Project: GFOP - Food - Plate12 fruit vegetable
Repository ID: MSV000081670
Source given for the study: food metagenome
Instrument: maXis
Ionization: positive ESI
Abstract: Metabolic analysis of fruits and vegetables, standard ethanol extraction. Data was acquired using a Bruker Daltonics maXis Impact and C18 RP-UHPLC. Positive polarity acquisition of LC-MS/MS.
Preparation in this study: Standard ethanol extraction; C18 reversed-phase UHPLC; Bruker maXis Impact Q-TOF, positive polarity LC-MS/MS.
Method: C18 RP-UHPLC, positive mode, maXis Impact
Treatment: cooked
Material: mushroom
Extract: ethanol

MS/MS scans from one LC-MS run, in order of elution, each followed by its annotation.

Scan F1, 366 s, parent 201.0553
115.054;100 <C9H7+ (loss of C3H2O3)>
143.049;35 <C10H7O+ (loss of C2H2O2)>
201.055;27 <precursor>
171.045;15 <C11H7O2+ (loss of CH2O)>
116.057;9
159.044;7 <C10H7O2+ (loss of C2H2O)>
173.061;3
ID: The ion is C12H9O3+. Class: Benzodioxoles. Confidence 1.00.

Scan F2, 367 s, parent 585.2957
298.144;100 <C18H20NO3+>
286.143;65 <C17H20NO3+>
227.070;58 <C14H11O3+>
299.146;18
300.159;17 <C18H22NO3+>
201.055;14 <C12H9O3+>
287.147;14
98.060;10 <C5H8NO+>
169.065;7 <C12H9O+>
228.074;6
301.162;5
199.075;5 <C13H11O2+>
150.093;4
197.062;4
161.059;4 <C10H9O2+>
308.126;4
299.114;3
202.059;3
ID: The ion is C35H41N2O6+. Class: Benzodioxoles. Confidence 0.93.

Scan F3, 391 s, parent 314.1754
131.049;100 <C9H7O+ (loss of C10H17NO2)>
161.060;26 <C10H9O2+ (loss of C9H15NO)>
103.054;25 <C8H7+>
138.092;21 <C8H12NO+ (loss of C11H12O2)>
314.175;10 <precursor>
132.053;9
135.044;6 <C8H7O2+ (loss of C11H17NO)>
169.065;6 <C12H9O+ (loss of C7H15NO2)>
141.070;5 <C11H9+ (loss of C8H15NO3)>
227.070;4
112.075;3
153.115;3
162.063;3
201.092;2
ID: The ion is C19H24NO3+. Class: Benzodioxoles. Confidence 1.00.

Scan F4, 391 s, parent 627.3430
314.176;100 <C19H24NO3+>
312.160;58 <C19H22NO3+>
227.071;34 <C14H11O3+>
315.179;23
313.164;17
161.060;13 <C10H9O2+>
112.077;11 <C6H10NO+>
624.033;8
131.050;5 <C9H7O+>
228.076;4
169.064;4
199.074;4
197.060;3
201.090;3
316.182;3
229.080;2
ID: The ion is C38H47N2O6+. Class: Benzodioxoles. Confidence 0.94.

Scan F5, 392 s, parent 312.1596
169.065;100 <C12H9O+ (loss of C7H13NO2)>
141.070;79 <C11H9+ (loss of C8H13NO3)>
227.070;51 <C14H11O3+ (loss of C5H11N)>
131.049;29 <C9H7O+ (loss of C10H15NO2)>
197.060;29 <C13H9O2+ (loss of C6H13NO)>
199.075;23 <C13H11O2+ (loss of C6H11NO)>
170.068;12
142.073;8
161.060;8 <C10H9O2+ (loss of C9H13NO)>
112.076;7 <C6H10NO+>
103.055;7 <C8H7+>
228.074;6
138.091;6 <C8H12NO+ (loss of C11H10O2)>
312.160;4 <precursor>
198.063;3
164.107;3
159.044;3
135.045;3
ID: The ion is C19H22NO3+. Class: Benzodioxoles. Confidence 1.00. Possibly an in-source product of F4.

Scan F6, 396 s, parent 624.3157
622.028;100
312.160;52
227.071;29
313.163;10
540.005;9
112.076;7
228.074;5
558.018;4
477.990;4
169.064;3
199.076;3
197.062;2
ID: Not annotated.

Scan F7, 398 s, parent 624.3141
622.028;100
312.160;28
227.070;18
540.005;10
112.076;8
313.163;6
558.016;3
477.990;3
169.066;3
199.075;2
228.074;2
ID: No confident match or formula.

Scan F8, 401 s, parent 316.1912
135.044;100 <C8H7O2+ (loss of C11H19NO)>
112.076;11 <C6H10NO+>
316.191;11 <precursor>
136.048;8
194.154;7 <C12H20NO+ (loss of C7H6O2)>
168.138;6
86.097;5
213.092;5
187.076;5 <C12H11O2+ (loss of C7H15NO)>
159.081;3
149.060;3
231.101;3 <C14H15O3+ (loss of C5H11N)>
183.080;2
ID: Level 3: C19H25NO3 | [M+H]+ | piperettine or isomer | O=C(CCCCC=Cc1ccc2c(c1)OCO2)N1CCCCC1. Compound class: Organoheterocyclic compounds > Benzodioxoles.

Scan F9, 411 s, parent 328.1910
131.049;100 <C9H7O+ (loss of C11H19NO2)>
161.060;22 <C10H9O2+ (loss of C10H17NO)>
103.055;20 <C8H7+>
132.053;10
167.131;8
149.061;3
135.045;2
328.191;2 <precursor>
152.109;2
104.058;2
ID: The ion is C20H26NO3+. Class: Benzodioxoles. Confidence 1.00.

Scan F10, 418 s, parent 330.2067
135.045;100 <C8H7O2+ (loss of C12H21NO)>
149.060;27 <C9H9O2+ (loss of C11H19NO)>
330.208;17 <precursor>
136.046;9
98.060;8 <C5H8NO+>
131.050;5 <C9H7O+ (loss of C11H21NO2)>
161.059;5 <C10H9O2+ (loss of C10H19NO)>
229.122;5 <C15H17O2+ (loss of C5H11NO)>
187.076;4 <C12H11O2+ (loss of C8H17NO)>
145.065;4
105.034;4
199.112;3
140.108;3
208.169;3
ID: The ion is C20H28NO3+. Class: Benzodioxoles. Confidence 1.00.

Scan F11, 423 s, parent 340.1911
131.050;100 <C9H7O+>
112.077;56 <C6H10NO+>
179.131;40 <C11H17NO+•>
164.107;23 <C10H14NO+ (loss of C11H12O2)>
161.060;23 <C10H9O2+ (loss of C11H17NO)>
340.188;22 <precursor>
103.055;19 <C8H7+>
138.091;19 <C8H12NO+>
132.053;11
178.121;7
84.081;6 <C5H10N+>
135.044;5 <C8H7O2+>
180.134;4
113.080;4
187.076;3
151.102;3
137.081;3
104.059;3
ID: The ion is C21H26NO3+. Class: Benzodioxoles. Confidence 0.99.

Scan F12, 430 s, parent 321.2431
179.143;100 <C12H19O+ (loss of C8H14O2)>
123.081;39 <C8H11O+ (loss of C12H22O2)>
265.180;38 <C16H25O3+ (loss of C4H8)>
321.240;28 <precursor>
266.183;10
180.145;9
303.233;6 <C20H31O2+ (loss of H2O)>
247.173;5
179.099;5
147.115;5
ID: The ion is C20H33O3+. Confidence 1.00.

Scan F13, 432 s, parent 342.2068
135.044;100 <C8H7O2+>
342.207;42 <precursor>
131.049;14 <C9H7O+>
229.122;11 <C15H17O2+ (piece *C=CCCCCC=Cc1ccc2c(c1)OCO2)>
138.091;11 <C8H12NO+ (piece *C=CC(=O)N1CCCCC1)>
112.075;10 <C6H10NO+ (piece *C(=O)N1CCCCC1)>
161.060;9 <C10H9O2+ (piece *CC=Cc1ccc2c(c1)OCO2)>
136.048;8
86.097;6 <C5H12N+ (piece *N1CCCCC1)>
220.169;5 <C14H22NO+ (piece *C=CCCCCC=CC(=O)N1CCCCC1)>
199.112;5 <C14H15O+ (loss of C7H13NO2)>
98.096;4 <C6H12N+>
157.064;4 <C11H9O+ (loss of C10H19NO2)>
103.053;3
159.045;3 <C10H7O2+ (loss of C11H21NO)>
187.075;3 <C12H11O2+ (loss of C9H17NO)>
171.118;3 <C13H15+ (loss of C8H13NO3)>
149.060;2 <C9H9O2+ (piece *C=Cc1ccc2c(c1)OCO2)>
ID: Level 2: Pipernonaline | C21H27NO3 | [M+H]+ | O1COc2ccc(C=CCCCCC=CC(=O)N3CCCCC3)cc21. (Organoheterocyclic compounds / Benzodioxoles)

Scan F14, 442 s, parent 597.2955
227.070;100 <C14H11O3+>
286.143;65 <C17H20NO3+>
312.159;56 <C19H22NO3+>
112.076;29 <C6H10NO+>
201.054;26 <C12H9O3+>
169.066;24 <C12H9O+>
192.099;19
199.076;15 <C13H11O2+>
135.045;13 <C8H7O2+>
512.202;13
164.109;12
228.074;11
197.056;10 <C8H9N2O4+>
313.168;10
513.212;9
131.052;9
260.127;8
287.145;8
ID: Likely formula C36H40N2O6 ([M+H]+, ion C36H41N2O6+). Class: Benzodioxoles. Confidence 0.98.
Structure candidates for C36H40N2O6 [M+H]+, most likely first: O=C(C1C=CC(C=Cc2ccc3c(c2)OCO3)C(C=Cc2ccc3c(c2)OCO3)C1C(=O)N1CCCCC1)N1CCCCC1, p=7% | Pipercyclobutanamide B, O=C(C=CC1C(C=CC=Cc2ccc3c(c2)OCO3)C(C(=O)N2CCCCC2)C1c1ccc2c(c1)OCO2)N1CCCCC1, p=5% | O=C(C=CC1C(C=Cc2ccc3c(c2)OCO3)C(C=Cc2ccc3c(c2)OCO3)C1C(=O)N1CCCCC1)N1CCCCC1, p=4% | O=C(C=CC1C(C=Cc2ccc3c(c2)OCO3)C(C=CC(=O)N2CCCCC2)C1c1ccc2c(c1)OCO2)N1CCCCC1 (in silico), p=4% | none of these, p=80%

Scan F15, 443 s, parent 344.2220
135.044;100 <C8H7O2+>
344.222;27 <precursor>
112.076;11 <C6H10NO+ (piece *C(=O)N1CCCCC1)>
136.048;8
222.185;7 <C14H24NO+ (piece *C=CCCCCCCC(=O)N1CCCCC1)>
86.097;4 <C5H12N+ (piece *N1CCCCC1)>
154.123;3 <C9H16NO+ (piece *CCCC(=O)N1CCCCC1)>
168.139;2
149.059;2
ID: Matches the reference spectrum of Piperolein B. Formula C21H29NO3, ion [M+H]+, structure O=C(CCCCCCC=Cc1ccc2c(c1)OCO2)N1CCCCC1. (Organoheterocyclic compounds > Benzodioxoles)

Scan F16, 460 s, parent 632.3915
491.372;100 <C30H51O5+ (loss of C2H8NO4P)>
492.377;40
313.273;11 <C19H37O3+>
109.101;11 <C8H13+>
173.120;10
493.379;6
263.237;6 <C18H31O+>
155.103;4
617.345;3
337.107;3
614.381;3
352.146;3
123.116;3
309.109;3
314.279;3
133.088;3
337.272;3
89.059;3
ID: The ion is C32H59NO9P+. Class: Glycerophospholipids. Confidence 0.97.

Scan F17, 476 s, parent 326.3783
326.379;100 <precursor>
186.222;29 <C12H28N+ (loss of C10H20)>
187.224;2
184.206;2 <C12H26N+ (loss of C10H22)>
ID: [M]+ of C22H48N: Didecyl-dimethylammonium, CCCCCCCCCC[N+](C)(C)CCCCCCCCCC, or an isomer much like it. Class: Organonitrogen compounds. Confidence 0.96.
Structure candidates for C22H48N [M]+, most likely first: Didecyl-dimethylammonium, CCCCCCCCCC[N+](C)(C)CCCCCCCCCC, p=96% | none of these, p=4%

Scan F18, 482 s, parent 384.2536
135.044;100 <C8H7O2+>
131.047;24
384.250;11 <precursor>
136.047;10
145.065;9 <C10H9O+>
283.176;7
173.062;6
103.056;5
161.058;5
123.045;4 <C7H7O2+>
161.131;4
198.094;4
ID: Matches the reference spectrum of guineensine. Formula C24H33NO3, ion [M+H]+, structure CC(C)CNC(=O)C=CC=CCCCCCCC=Cc1ccc2c(c1)OCO2. Branching and double-bond position are not determined by this spectrum. (Organoheterocyclic compounds > Benzodioxoles)

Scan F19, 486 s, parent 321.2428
179.144;100 <C12H19O+ (loss of C8H14O2)>
123.080;76 <C8H11O+ (loss of C12H22O2)>
321.242;51 <precursor>
265.181;49 <C16H25O3+ (loss of C4H8)>
266.181;11
109.066;11
135.080;10 <C9H11O+ (loss of C11H22O2)>
124.083;10
180.147;9
137.095;6
95.085;5 <C7H11+>
165.130;5
107.092;5
247.186;5
133.102;4 <C10H13+ (loss of C10H20O3)>
ID: The ion is C20H33O3+. Confidence 1.00.

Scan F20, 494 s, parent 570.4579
133.086;100 <C6H13O3+>
89.060;62 <C4H9O2+>
177.112;47 <C8H17O4+>
553.432;29 <C29H61O9+ (loss of NH3)>
371.228;20 <C16H35O9+ (loss of C13H29N)>
183.210;13 <C13H27+>
554.433;10
271.264;10 <C17H35O2+>
570.456;9 <precursor>
85.103;8
227.239;8 <C15H31O+>
221.137;7
134.090;7
372.232;7
315.289;6
113.134;6 <C8H17+>
283.177;5 <C12H27O7+>
117.091;5 <C6H13O2+>
ID: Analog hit: Polidocanol | CCCCCCCCCCCCOCCOCCOCCOCCOCCOCCOCCOCCOCCO | [M+NH4]+ | delta -30.0106 | -CH2O. Ion C29H64NO9+, neutral C29H60O9. The scaffold is a hypothesis.

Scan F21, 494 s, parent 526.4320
133.086;100
89.061;48
177.114;44
327.202;25 <C14H31O8+ (loss of C13H29N)>
509.405;16 <C27H57O8+ (loss of NH3)>
467.349;14
183.211;13 <C13H27+>
271.263;10 <C17H35O2+>
134.090;9
328.205;9
283.177;8 <C12H27O7+>
221.139;8
510.409;8
85.101;6 <C6H13+>
239.151;5 <C10H23O6+>
195.122;5 <C8H19O5+>
178.115;5
315.289;4
ID: Likely formula C27H56O8 ([M+NH4]+, ion C27H60NO8+). Class: Organooxygen compounds. Confidence 0.94.
Structure candidates for C27H56O8 [M+NH4]+, most likely first: CCCCCCCCCCCCCOCCOCCOCCOCCOCCOCCOCCO, p=19% | CCCCCCCCCCCC(C)OCCOCCOCCOCCOCCOCCOCCO (in silico), p=10% | none of these, p=71%

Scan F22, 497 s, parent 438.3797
133.087;100
89.061;71
239.151;51
177.113;29
421.356;17
151.096;16 <C6H15O4+>
195.123;15 <C8H19O5+>
183.212;13 <C13H27+>
134.090;10
422.360;9
239.043;9
107.071;8 <C4H11O3+>
240.152;8
85.101;7 <C6H13+>
71.089;7
221.141;6
ID: Likely formula C23H48O6 ([M+NH4]+, ion C23H52NO6+). Class: Organooxygen compounds. Confidence 0.98.
Structure candidates for C23H48O6 [M+NH4]+, most likely first: 2-[2-[2-[2-(2-tridecoxyethoxy)ethoxy]ethoxy]ethoxy]ethanol, CCCCCCCCCCCCCOCCOCCOCCOCCOCCO, p=30% | none of these, p=70%

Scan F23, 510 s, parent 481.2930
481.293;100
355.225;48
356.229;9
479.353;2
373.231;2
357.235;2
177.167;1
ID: No confident match or formula.

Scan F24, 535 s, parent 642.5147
133.086;100 <C6H13O3+>
89.060;53 <C4H9O2+>
177.113;45 <C8H17O4+>
625.487;35 <C33H69O10+ (loss of NH3)>
642.515;20 <precursor>
221.139;17 <C10H21O5+>
415.256;16 <C18H39O10+>
299.293;16 <C19H39O2+>
626.489;11
131.071;10 <C6H11O3+>
141.164;10 <C10H21+>
211.241;10
181.084;8
343.320;6 <C21H43O3+>
134.089;6
170.201;5
85.104;5
283.186;5
ID: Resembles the [M+NH4]+ spectrum of Polidocanol (CCCCCCCCCCCCOCCOCCOCCOCCOCCOCCOCCOCCOCCO, m/z 600.4681); the precursor differs by +C3H6. That gives C33H68O10 ([M+NH4]+). The link is tentative.

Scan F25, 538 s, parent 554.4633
133.087;100
89.060;91
177.112;41
327.203;40 <C14H31O8+>
537.435;20 <C29H61O8+ (loss of NH3)>
283.177;12 <C12H27O7+>
538.441;12
85.102;10 <C6H13+>
221.140;9
355.070;9
299.294;9 <C19H39O2+>
113.134;8
195.119;8
329.212;8
ID: Likely formula C29H60O8 ([M+NH4]+, ion C29H64NO8+). Class: Organooxygen compounds. Confidence 0.96.
Structure candidates for C29H60O8 [M+NH4]+, most likely first: CCCCCCCCCCCCCCCOCCOCCOCCOCCOCCOCCOCCO, p=48% | none of these, p=52%

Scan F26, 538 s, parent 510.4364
133.086;100
283.175;51 <C12H27O7+>
89.060;41
493.410;25 <C27H57O7+ (loss of NH3)>
177.114;25
85.102;15 <C6H13+>
ID: The ion is C27H60NO7+. Class: Organooxygen compounds. Confidence 1.00.

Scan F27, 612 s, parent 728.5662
276.269;100 <C19H34N+>
530.493;28 <C35H64NO2+ (loss of C6H14O7)>
277.272;23
272.259;17 <C16H34NO2+>
548.504;16 <C35H66NO3+ (loss of C6H12O6)>
259.243;15 <C19H31+>
368.317;14 <C22H42NO3+>
294.280;14 <C19H36NO+>
531.497;11
710.554;9 <C41H76NO8+ (loss of H2O)>
532.507;8 <C35H66NO2+ (loss of C6H12O7)>
549.503;7 <C39H65O+ (loss of C2H13NO8)>
338.307;5 <C21H40NO2+>
350.308;5 <C22H40NO2+>
711.561;4
273.260;4
369.319;4
260.247;3
ID: [M+H]+ of HexCer 35:2;O3, C41H77NO9. Confidence 0.96.

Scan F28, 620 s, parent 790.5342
790.523;100
124.081;36
146.094;33
184.075;29 <C5H15NO4P+>
664.622;28
168.108;26
117.091;25 <C6H13O2+>
102.068;25
665.622;17
679.467;14 <C39H68O7P+ (loss of C6H9NO)>
133.086;13
409.265;12
563.380;12
505.335;11 <C29H48NO4P+•>
737.505;11
233.173;11
621.422;10
190.121;9
ID: The ion is best explained as C45H77NO8P+.
